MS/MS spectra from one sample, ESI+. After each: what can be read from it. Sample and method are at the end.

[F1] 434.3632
peak(85.0654, 29) (C5H9O+)
peak(93.0705, 22) (C7H9+)
peak(95.0861, 45) (C7H11+)
peak(112.1123, 19) (C7H14N+)
peak(140.1071, 26) (C8H14NO+)
peak(152.1070, 35) (C9H14NO+)
peak(154.1230, 19) (C9H16NO+)
peak(170.1177, 28) (C9H16NO2+)
peak(172.1333, 100) (C9H18NO2+)
peak(434.3618, 48) (C27H48NO3+ precursor)
-> The ion is C27H48NO3+. Confidence 1.00. Observed at 681 s.

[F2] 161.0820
peak(79.0297, 11) (C4H3N2+ (C4H6N2 lost))
peak(93.0453, 17) (C5H5N2+ (C3H4N2 lost))
peak(95.0609, 3) (C5H7N2+ (C3H2N2 lost))
peak(96.0449, 4)
peak(107.0608, 4) (C6H7N2+ (C2H2N2 lost))
peak(120.0559, 50) (C6H6N3+ (C2H3N lost))
peak(121.0638, 75) (C6H7N3+•)
peak(134.0716, 13) (C7H8N3+ (HCN lost))
peak(138.0663, 9)
peak(161.0823, 100) (C8H9N4+ precursor)
-> The ion is C8H9N4+. Confidence 1.00. Observed at 675 s.

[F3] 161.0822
peak(79.0297, 12) (C4H3N2+ (C4H6N2 lost))
peak(93.0453, 18) (C5H5N2+ (C3H4N2 lost))
peak(96.0449, 4)
peak(107.0609, 4) (C6H7N2+ (C2H2N2 lost))
peak(119.0607, 5) (C7H7N2+ (CH2N2 lost))
peak(120.0559, 54) (C6H6N3+ (C2H3N lost))
peak(121.0638, 79) (C6H7N3+•)
peak(134.0714, 15) (C7H8N3+ (HCN lost))
peak(138.0664, 9)
peak(161.0824, 100) (C8H9N4+ precursor)
-> The ion is C8H9N4+. Confidence 1.00. Observed at 682 s.

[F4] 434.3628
peak(85.0653, 47) (C5H9O+)
peak(95.0861, 16) (C7H11+)
peak(109.1016, 20) (C8H13+)
peak(135.0803, 13) (C9H11O+)
peak(152.1066, 31) (C9H14NO+)
peak(153.0908, 12) (C9H13O2+)
peak(154.1226, 70) (C9H16NO+)
peak(172.1332, 100) (C9H18NO2+)
peak(416.3526, 16) (C27H46NO2+ (H2O lost))
peak(434.3643, 45) (C27H48NO3+ precursor)
-> The ion is C27H48NO3+. Confidence 0.99. Observed at 675 s.

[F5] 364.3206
peak(82.0658, 100) (C5H8N+)
peak(83.0498, 24) (C5H7O+)
peak(100.0762, 42) (C5H10NO+)
peak(149.0234, 33)
peak(150.0267, 17)
peak(364.3257, 3) (C23H42NO2+ precursor)
-> The ion is C23H42NO2+. Confidence 0.99. Observed at 681 s.

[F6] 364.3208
peak(82.0657, 100) (C5H8N+)
peak(83.0497, 22) (C5H7O+)
peak(89.0603, 5)
peak(100.0761, 43) (C5H10NO+)
peak(151.0964, 3)
-> The ion is C23H42NO2+. Confidence 0.99. Observed at 675 s.

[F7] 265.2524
peak(81.0705, 41) (C6H9+ (C12H24O lost))
peak(83.0862, 41) (C6H11+ (C12H22O lost))
peak(95.0861, 51) (C7H11+ (C11H22O lost))
peak(97.1016, 44) (C7H13+ (C11H20O lost))
peak(109.1015, 30) (C8H13+ (C10H20O lost))
peak(121.1015, 31) (C9H13+ (C9H20O lost))
peak(135.1170, 36) (C10H15+ (C8H18O lost))
peak(149.1326, 19) (C11H17+ (C7H16O lost))
peak(247.2419, 41) (C18H31+ (H2O lost))
peak(265.2524, 100) (C18H33O+ precursor)
-> The ion is C18H33O+. Likely class: Fatty Acyls. Confidence 1.00. Observed at 673 s.

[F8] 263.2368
peak(81.0705, 58) (C6H9+ (C12H22O lost))
peak(93.0704, 18) (C7H9+ (C11H22O lost))
peak(95.0860, 70) (C7H11+ (C11H20O lost))
peak(109.1016, 41) (C8H13+ (C10H18O lost))
peak(121.1012, 19) (C9H13+ (C9H18O lost))
peak(123.1171, 23) (C9H15+ (C9H16O lost))
peak(133.1013, 18) (C10H13+ (C8H18O lost))
peak(161.1327, 18) (C12H17+ (C6H14O lost))
peak(245.2265, 35) (C18H29+ (H2O lost))
peak(263.2368, 100) (C18H31O+ precursor)
-> The ion is C18H31O+. Likely class: Fatty Acyls. Confidence 1.00. Observed at 671 s.

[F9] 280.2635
peak(81.0705, 100) (C6H9+ (C12H25NO lost))
peak(83.0861, 51) (C6H11+ (C12H23NO lost))
peak(95.0860, 98) (C7H11+ (C11H23NO lost))
peak(97.1017, 36) (C7H13+ (C11H21NO lost))
peak(109.1015, 70) (C8H13+ (C10H21NO lost))
peak(123.1170, 35) (C9H15+ (C9H19NO lost))
peak(133.1012, 34) (C10H13+ (C8H21NO lost))
peak(245.2263, 71) (C18H29+ (H2O + NH3 lost))
peak(263.2370, 72) (C18H31O+ (NH3 lost))
peak(280.2634, 52) (C18H34NO+ precursor)
-> The ion is C18H34NO+. Likely class: Fatty Acyls. Confidence 0.99. Observed at 674 s.

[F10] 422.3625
peak(81.0705, 6) (C6H9+)
peak(95.0860, 26) (C7H11+)
peak(97.1017, 13) (C7H13+)
peak(122.0966, 3)
peak(123.0807, 6) (C8H11O+)
peak(140.1070, 100) (C8H14NO+)
peak(158.1176, 79) (C8H16NO2+)
peak(404.3515, 4)
peak(422.3632, 13) (C26H48NO3+ precursor)
-> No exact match. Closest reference: FA 18:1 amide of gamma-aminobutyric acid ([M+H]+ 368.3159), shifted by +54.0470 (+C4H6). Likely C26H47NO3, observed as [M+H]+. The scaffold is a hypothesis. Observed at 677 s.

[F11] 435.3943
peak(109.1015, 10) (C8H13+)
peak(154.1227, 100) (C9H16NO+)
peak(171.1492, 56) (C9H19N2O+)
-> The ion is C27H51N2O2+. Confidence 1.00. Observed at 671 s.

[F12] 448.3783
peak(85.0654, 100) (C5H9O+)
peak(93.0704, 21) (C7H9+)
peak(107.0860, 23) (C8H11+)
peak(121.1015, 12) (C9H13+)
peak(133.1013, 20) (C10H13+)
peak(149.0962, 32) (C10H13O+)
peak(151.1118, 20) (C10H15O+)
peak(166.1228, 34) (C10H16NO+)
peak(167.1066, 13) (C10H15O2+)
peak(186.1489, 15) (C10H20NO2+)
-> The ion is C28H50NO3+. Confidence 0.99. Observed at 669 s.

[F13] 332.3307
peak(91.0548, 50) (C7H7+)
peak(240.2686, 28) (C16H34N+ (C7H8 lost))
peak(332.3312, 100) (C23H42N+ precursor)
-> [M]+ of C23H42N: Benzyl-dimethyl-tetradecylammonium, CCCCCCCCCCCCCC[N+](C)(C)Cc1ccccc1, or an isomer much like it. Likely class: Benzene and substituted derivatives. Confidence 0.99. Observed at 673 s.
Candidates for C23H42N [M]+, with the chance of each: Benzyl-dimethyl-tetradecylammonium, CCCCCCCCCCCCCC[N+](C)(C)Cc1ccccc1 0.99 | something else 0.01

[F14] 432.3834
peak(81.0705, 21) (C6H9+)
peak(85.0654, 47) (C5H9O+)
peak(93.0704, 100) (C7H9+)
peak(107.0860, 21) (C8H11+)
peak(110.0968, 25) (C7H12N+)
peak(133.1013, 86) (C10H13+)
peak(151.1117, 61) (C10H15O+)
peak(152.1067, 18) (C9H14NO+)
peak(168.1383, 50) (C10H18NO+)
peak(282.2789, 23)
-> Ion C28H50NO2+, likely [M+H]+ of C28H49NO2; structure open. Confidence 0.75. Observed at 677 s.

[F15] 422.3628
peak(81.0705, 4) (C6H9+)
peak(85.0654, 6)
peak(95.0861, 28) (C7H11+)
peak(97.1017, 15) (C7H13+)
peak(112.1125, 3)
peak(122.0967, 4)
peak(123.0807, 6) (C8H11O+)
peak(140.1070, 100) (C8H14NO+)
peak(158.1176, 64) (C8H16NO2+)
peak(422.3651, 7) (C26H48NO3+ precursor)
-> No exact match. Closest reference: FA 18:1 amide of gamma-aminobutyric acid ([M+H]+ 368.3159), shifted by +54.0470 (+C4H6). Ion C26H48NO3+, neutral C26H47NO3. The formula is firmer than the structure. Observed at 672 s.

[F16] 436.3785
peak(95.0860, 6) (C7H11+)
peak(109.1015, 15) (C8H13+)
peak(119.0859, 4)
peak(137.0962, 5)
peak(154.1227, 93) (C9H16NO+)
peak(172.1333, 100) (C9H18NO2+)
peak(418.3680, 7)
peak(436.3786, 13) (C27H50NO3+ precursor)
-> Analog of FA 18:1 amide of gamma-aminobutyric acid; mass difference +68.0626, +C5H8. That gives C27H49NO3 ([M+H]+). The formula is firmer than the structure. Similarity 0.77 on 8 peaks. Observed at 682 s.

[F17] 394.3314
peak(84.0814, 7)
peak(89.0602, 12)
peak(95.0859, 9) (C7H11+)
peak(112.0760, 100) (C6H10NO+)
peak(113.0598, 5) (C6H9O2+)
peak(113.0964, 4)
peak(130.0863, 68) (C6H12NO2+)
peak(133.0867, 4)
peak(195.1232, 5)
-> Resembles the [M+H]+ spectrum of FA 18:1 amide of gamma-aminobutyric acid (m/z 368.3159); the precursor differs by +C2H2. Formula C24H43NO3, [M+H]+. The formula is firmer than the structure. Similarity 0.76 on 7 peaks. Observed at 670 s.

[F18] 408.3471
peak(81.0705, 18) (C6H9+)
peak(82.0657, 6) (C5H8N+)
peak(83.0861, 18) (C6H11+)
peak(89.0602, 7)
peak(98.0969, 17) (C6H12N+)
peak(112.0760, 10) (C6H10NO+)
peak(126.0915, 100) (C7H12NO+)
peak(144.1019, 71) (C7H14NO2+)
peak(154.1226, 6) (C9H16NO+)
peak(172.1324, 7)
-> Ion C25H46NO3+, likely [M+H]+ of C25H45NO3; structure open. Confidence 0.78. Observed at 669 s.

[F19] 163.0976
peak(81.0453, 31) (C4H5N2+ (C4H6N2 lost))
peak(82.0532, 11)
peak(95.0609, 12) (C5H7N2+ (C3H4N2 lost))
peak(97.0765, 22) (C5H9N2+ (C3H2N2 lost))
peak(105.0340, 7)
peak(122.0716, 100) (C6H8N3+ (C2H3N lost))
peak(123.0793, 15) (C6H9N3+•)
peak(136.0870, 48) (C7H10N3+ (HCN lost))
peak(140.0818, 11)
peak(163.0979, 98) (C8H11N4+ precursor)
-> The ion is C8H11N4+. Confidence 1.00. Observed at 670 s.

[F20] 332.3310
peak(91.0548, 47) (C7H7+)
peak(240.2685, 26) (C16H34N+ (C7H8 lost))
peak(332.3312, 100) (C23H42N+ precursor)
-> [M]+ of C23H42N: Benzyl-dimethyl-tetradecylammonium, CCCCCCCCCCCCCC[N+](C)(C)Cc1ccccc1, or an isomer much like it. Likely class: Benzene and substituted derivatives. Confidence 0.99. Observed at 678 s.
Candidates for C23H42N [M]+, with the chance of each: Benzyl-dimethyl-tetradecylammonium, CCCCCCCCCCCCCC[N+](C)(C)Cc1ccccc1 0.99 | something else 0.01

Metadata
Source given for the study: environmental samples
Mass spectrometer: Q Exactive
Preparation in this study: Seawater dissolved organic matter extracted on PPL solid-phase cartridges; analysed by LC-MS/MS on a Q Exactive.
This injection: setting: coastal survey (MBHUI); extract: PPL solid phase extraction; material: seawater dissolved organic matter (PPL extract)
Study: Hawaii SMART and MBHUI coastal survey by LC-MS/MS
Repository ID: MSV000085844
